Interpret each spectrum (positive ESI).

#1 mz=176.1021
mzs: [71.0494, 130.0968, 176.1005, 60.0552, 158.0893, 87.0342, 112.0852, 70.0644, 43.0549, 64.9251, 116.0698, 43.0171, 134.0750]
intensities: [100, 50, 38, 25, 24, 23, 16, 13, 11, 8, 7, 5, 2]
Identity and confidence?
Likely formula C6H13N3O3 ([M+H]+, ion C6H14N3O3+). RT = 2015 s.
Fragment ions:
43.0171 = C2H3O+ (loss of C4H11N3O2)
43.0549 = C3H7+ (loss of C3H7N3O3)
70.0644 = C4H8N+ (loss of C2H6N2O3)
71.0494 = C4H7O+ (loss of C2H7N3O2)
116.0698 = C5H10NO2+ (loss of CH4N2O)
130.0968 = C5H12N3O+ (loss of CH2O2)
Candidates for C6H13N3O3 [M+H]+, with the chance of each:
5-Guanidino-2-hydroxypentanoic acid, N=C(N)NCCCC(O)C(=O)O 0.48
not listed 0.52

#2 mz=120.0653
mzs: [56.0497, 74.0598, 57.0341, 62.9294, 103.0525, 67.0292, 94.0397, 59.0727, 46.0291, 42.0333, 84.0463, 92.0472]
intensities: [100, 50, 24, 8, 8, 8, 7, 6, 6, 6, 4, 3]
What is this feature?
Likely formula C4H9NO3 ([M+H]+, ion C4H10NO3+). RT = 2029 s.
Fragment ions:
42.0333 = C2H4N+ (loss of C2H6O3)
46.0291 = CH4NO+ (loss of C3H6O2)
56.0497 = C3H6N+ (loss of CH2O2 + H2O)
57.0341 = C3H5O+ (loss of CH5NO2)
74.0598 = C3H8NO+ (loss of CH2O2)
Candidates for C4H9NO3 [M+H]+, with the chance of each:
threonine, CC(O)C(N)C(=O)O 0.30
N-(1,1-dihydroxypropan-2-yl)formamide, CC(NC=O)C(O)O 0.04
N-(1,2-dihydroxypropyl)formamide, CC(O)C(O)NC=O 0.03
not listed 0.63

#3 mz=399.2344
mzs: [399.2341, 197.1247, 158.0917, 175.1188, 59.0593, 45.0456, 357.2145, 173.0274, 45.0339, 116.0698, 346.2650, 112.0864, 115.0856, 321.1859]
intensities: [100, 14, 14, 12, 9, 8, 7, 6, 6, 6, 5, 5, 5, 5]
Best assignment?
Likely formula C17H30N6O5 ([M+H]+, ion C17H31N6O5+). RT = 2031 s.
Fragment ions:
45.0339 = C2H5O+
59.0593 = C2H7N2+
112.0864 = C5H10N3+
115.0856 = C5H11N2O+
116.0698 = C5H10NO2+
158.0917 = C6H12N3O2+
175.1188 = C6H15N4O2+
197.1247 = C5H17N4O4+
321.1859 = C11H25N6O5+ (loss of C6H6)
357.2145 = C16H29N4O5+ (loss of CH2N2)
399.2341 = C17H31N6O5+ (precursor)
Candidates, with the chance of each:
CC(C)CC(NC(=O)C1CCC(=O)N1)C(=O)NC(CCCN=C(N)N)C(=O)O as [M+H]+ 0.44
Pyroglutamylisoleucylarginine, CCC(C)C(NC(=O)C1CCC(=O)N1)C(=O)NC(CCCN=C(N)N)C(=O)O as [M+H]+ 0.05
glutamylisoleucylarginine, CCC(C)C(NC(=O)C(N)CCC(=O)O)C(=O)NC(CCCN=C(N)N)C(=O)O as [M+H-H2O]+ 0.03
not listed 0.48

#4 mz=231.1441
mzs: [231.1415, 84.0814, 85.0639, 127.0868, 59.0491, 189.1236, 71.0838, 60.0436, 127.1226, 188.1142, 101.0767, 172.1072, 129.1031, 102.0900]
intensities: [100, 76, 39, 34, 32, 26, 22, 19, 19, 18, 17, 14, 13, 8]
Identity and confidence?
Not annotated. RT = 2035 s

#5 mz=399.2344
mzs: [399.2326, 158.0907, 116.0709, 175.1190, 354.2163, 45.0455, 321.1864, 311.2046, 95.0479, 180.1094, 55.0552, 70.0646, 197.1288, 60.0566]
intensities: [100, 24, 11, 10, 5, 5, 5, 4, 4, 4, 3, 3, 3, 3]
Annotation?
Likely formula C17H30N6O5 ([M+H]+, ion C17H31N6O5+). RT = 2066 s.
Fragment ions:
55.0552 = C4H7+
70.0646 = C4H8N+
116.0709 = C5H10NO2+
175.1190 = C6H15N4O2+
197.1288 = C10H17N2O2+
311.2046 = C10H27N6O5+ (loss of C7H4)
321.1864 = C11H25N6O5+ (loss of C6H6)
399.2326 = C17H31N6O5+ (precursor)
Candidates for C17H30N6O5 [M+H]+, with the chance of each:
CC(C)CC(NC(=O)C1CCC(=O)N1)C(=O)NC(CCCN=C(N)N)C(=O)O 0.44
Pyroglutamylisoleucylarginine, CCC(C)C(NC(=O)C1CCC(=O)N1)C(=O)NC(CCCN=C(N)N)C(=O)O 0.23
not listed 0.33

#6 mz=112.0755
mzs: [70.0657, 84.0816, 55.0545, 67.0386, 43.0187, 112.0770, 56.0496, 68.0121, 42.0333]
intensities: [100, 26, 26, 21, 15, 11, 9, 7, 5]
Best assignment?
Composition C6H10NO+; not identified further. RT = 2119 s.
Fragment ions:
42.0333 = C2H4N+ (loss of C4H6O)
43.0187 = C2H3O+ (loss of C4H7N)
55.0545 = C4H7+ (loss of C2H3NO)
56.0496 = C3H6N+ (loss of C3H4O)
68.0121 = C3H2NO+ (loss of C3H8)
70.0657 = C4H8N+ (loss of C2H2O)
84.0816 = C5H10N+ (loss of CO)

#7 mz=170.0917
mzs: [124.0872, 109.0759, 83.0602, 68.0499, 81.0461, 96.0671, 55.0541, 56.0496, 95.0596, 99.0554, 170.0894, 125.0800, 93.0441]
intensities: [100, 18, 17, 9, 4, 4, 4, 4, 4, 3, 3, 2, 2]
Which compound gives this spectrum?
1-Methyl-L-histidine, Cn1cnc(CC(N)C(=O)O)c1 or a close isomer (C7H11N3O2, [M+H]+). RT = 2133 s.
Fragment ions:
55.0541 = C4H7+ (loss of C3H5N3O2)
56.0496 = C3H6N+ (loss of C4H6N2O2)
68.0499 = C4H6N+ (loss of C3H6N2O2)
83.0602 = C4H7N2+ (loss of C3H5NO2)
109.0759 = C6H9N2+ (loss of CH3NO2)
124.0872 = C6H10N3+ (loss of CH2O2)
Candidates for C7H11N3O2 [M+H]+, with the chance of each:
1-Methyl-L-histidine, Cn1cnc(CC(N)C(=O)O)c1 0.44
not listed 0.56

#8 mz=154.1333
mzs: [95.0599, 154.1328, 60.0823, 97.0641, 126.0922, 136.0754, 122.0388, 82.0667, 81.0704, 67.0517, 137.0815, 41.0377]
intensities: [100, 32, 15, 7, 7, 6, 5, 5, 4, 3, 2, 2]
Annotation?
Composition C8H16N3+; not identified further. RT = 2150 s.
Fragment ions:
81.0704 = C6H9+ (loss of C2H7N3)
95.0599 = C5H7N2+ (loss of C3H9N)
154.1328 = C8H16N3+ (precursor)
Candidates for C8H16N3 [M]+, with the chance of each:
2-(1H-imidazol-5-yl)ethyl-trimethylazanium, C[N+](C)(C)CCc1cnc[nH]1 0.48
not listed 0.52

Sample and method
Organism: Homo sapiens
MS platform: 6545 Q-TOF LC/MS
Study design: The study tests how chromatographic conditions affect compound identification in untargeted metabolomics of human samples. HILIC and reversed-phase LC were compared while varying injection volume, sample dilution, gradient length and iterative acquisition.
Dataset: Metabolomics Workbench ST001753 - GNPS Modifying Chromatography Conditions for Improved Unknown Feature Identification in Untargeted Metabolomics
